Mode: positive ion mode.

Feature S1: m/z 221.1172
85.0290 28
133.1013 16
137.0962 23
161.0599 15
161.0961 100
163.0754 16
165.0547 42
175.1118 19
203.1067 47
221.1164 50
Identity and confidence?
Ion formula C13H17O3+; adduct and structure open. Eluted at 385 s.
Structure candidates for C13H16O3 [M+H]+, most likely first: 0.19 CC(=O)C=CC12OC1(C)C=CC(=O)C2(C)C; 0.81 something else
Assigned peaks: 85.0290: C4H5O2+; 137.0962: C9H13O+; 161.0599: C10H9O2+; 161.0961: C11H13O+; 163.0754: C10H11O2+; 165.0547: C9H9O3+; 175.1118: C12H15O+; 203.1067: C13H15O2+; 221.1164: precursor

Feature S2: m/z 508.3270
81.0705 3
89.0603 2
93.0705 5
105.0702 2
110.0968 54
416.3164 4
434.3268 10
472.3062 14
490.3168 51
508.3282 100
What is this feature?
Ion formula C28H46NO7+; adduct and structure open. Eluted at 377 s.
Assigned peaks: 81.0705: C6H9+; 93.0705: C7H9+; 110.0968: C7H12N+; 416.3164: C26H42NO3+; 434.3268: C26H44NO4+; 472.3062: C28H42NO5+; 490.3168: C28H44NO6+; 508.3282: precursor

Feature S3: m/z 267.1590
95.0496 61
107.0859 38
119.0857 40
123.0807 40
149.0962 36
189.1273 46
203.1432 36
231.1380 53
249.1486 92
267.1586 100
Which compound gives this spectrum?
Ion formula C15H23O4+; adduct and structure open. Eluted at 377 s.
Assigned peaks: 95.0496: C6H7O+; 107.0859: C8H11+; 119.0857: C9H11+; 149.0962: C10H13O+; 189.1273: C13H17O+; 203.1432: C14H19O+; 231.1380: C15H19O2+; 249.1486: C15H21O3+; 267.1586: precursor

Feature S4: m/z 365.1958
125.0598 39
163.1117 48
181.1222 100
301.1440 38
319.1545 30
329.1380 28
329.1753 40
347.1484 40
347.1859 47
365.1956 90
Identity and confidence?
Ion formula C20H29O6+; adduct and structure open. Eluted at 369 s.
Assigned peaks: 125.0598: C7H9O2+; 163.1117: C11H15O+; 181.1222: C11H17O2+; 301.1440: C18H21O4+; 319.1545: C18H23O5+; 329.1753: C20H25O4+; 347.1859: C20H27O5+; 365.1956: precursor

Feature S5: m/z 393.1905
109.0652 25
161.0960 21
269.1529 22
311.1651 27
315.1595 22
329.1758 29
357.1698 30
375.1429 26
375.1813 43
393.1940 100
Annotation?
Ion C21H29O7+, likely [M+H]+ of C21H28O7; structure open. Eluted at 375 s.
Assigned peaks: 109.0652: C7H9O+; 161.0960: C11H13O+; 311.1651: C20H23O3+; 315.1595: C19H23O4+; 329.1758: C20H25O4+; 357.1698: C21H25O5+; 375.1813: C21H27O6+; 393.1940: precursor

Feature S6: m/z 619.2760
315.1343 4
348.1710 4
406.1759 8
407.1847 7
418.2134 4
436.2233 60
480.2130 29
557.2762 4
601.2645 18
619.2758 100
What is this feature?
Ion C33H39N4O8+, likely [M+H]+ of C33H38N4O8; structure open. Eluted at 372 s.
Assigned peaks: 315.1343: C17H19N2O4+; 348.1710: C21H22N3O2+; 406.1759: C20H26N2O7+•; 407.1847: C23H25N3O4+•; 418.2134: C25H28N3O3+; 436.2233: C22H32N2O7+•; 619.2758: precursor

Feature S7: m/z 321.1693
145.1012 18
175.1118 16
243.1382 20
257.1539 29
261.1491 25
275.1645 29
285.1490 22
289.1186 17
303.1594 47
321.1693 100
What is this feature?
Ion formula C18H25O5+; adduct and structure open. Eluted at 371 s.
Assigned peaks: 175.1118: C12H15O+; 243.1382: C16H19O2+; 257.1539: C17H21O2+; 261.1491: C16H21O3+; 275.1645: C17H23O3+; 285.1490: C18H21O3+; 303.1594: C18H23O4+; 321.1693: precursor

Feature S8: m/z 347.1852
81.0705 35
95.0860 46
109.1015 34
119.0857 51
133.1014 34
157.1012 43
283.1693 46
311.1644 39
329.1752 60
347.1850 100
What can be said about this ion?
Ion formula C20H27O5+; adduct and structure open. Eluted at 385 s.
Assigned peaks: 81.0705: C6H9+; 95.0860: C7H11+; 109.1015: C8H13+; 119.0857: C9H11+; 157.1012: C12H13+; 311.1644: C20H23O3+; 329.1752: C20H25O4+; 347.1850: precursor

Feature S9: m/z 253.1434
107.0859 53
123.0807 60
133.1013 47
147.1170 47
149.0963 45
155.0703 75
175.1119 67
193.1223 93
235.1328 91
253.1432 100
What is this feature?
Ion formula C14H21O4+; adduct and structure open. Eluted at 373 s.
Assigned peaks: 107.0859: C8H11+; 147.1170: C11H15+; 149.0963: C10H13O+; 155.0703: C8H11O3+; 175.1119: C12H15O+; 193.1223: C12H17O2+; 253.1432: precursor

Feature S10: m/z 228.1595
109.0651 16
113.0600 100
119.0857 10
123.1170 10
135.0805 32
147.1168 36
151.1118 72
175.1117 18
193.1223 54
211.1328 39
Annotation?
Ion C12H22NO3+, likely [M+NH4]+ of C12H18O3; structure open. Eluted at 376 s.
Assigned peaks: 109.0651: C7H9O+; 113.0600: C6H9O2+; 119.0857: C9H11+; 123.1170: C9H15+; 147.1168: C11H15+; 151.1118: C10H15O+; 175.1117: C12H15O+; 193.1223: C12H17O2+; 211.1328: C12H19O3+

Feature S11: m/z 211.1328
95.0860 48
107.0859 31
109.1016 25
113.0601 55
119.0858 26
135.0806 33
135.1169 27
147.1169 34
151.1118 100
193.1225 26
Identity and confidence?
Ion formula C12H19O3+; adduct and structure open. Possibly an in-source product of S10. Eluted at 373 s.
Assigned peaks: 95.0860: C7H11+; 107.0859: C8H11+; 109.1016: C8H13+; 113.0601: C6H9O2+; 119.0858: C9H11+; 135.1169: C10H15+; 147.1169: C11H15+; 151.1118: C10H15O+; 193.1225: C12H17O2+

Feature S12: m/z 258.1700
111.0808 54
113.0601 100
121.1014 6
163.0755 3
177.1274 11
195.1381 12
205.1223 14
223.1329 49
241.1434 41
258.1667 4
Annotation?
Ion C13H24NO4+, likely [M+NH4]+ of C13H20O4; structure open. Eluted at 374 s.
Assigned peaks: 111.0808: C7H11O+; 113.0601: C6H9O2+; 177.1274: C12H17O+; 195.1381: C12H19O2+; 205.1223: C13H17O2+; 223.1329: C13H19O3+; 241.1434: C13H21O4+

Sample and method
Source given for the study: environmental samples
MS platform: Q Exactive
Sample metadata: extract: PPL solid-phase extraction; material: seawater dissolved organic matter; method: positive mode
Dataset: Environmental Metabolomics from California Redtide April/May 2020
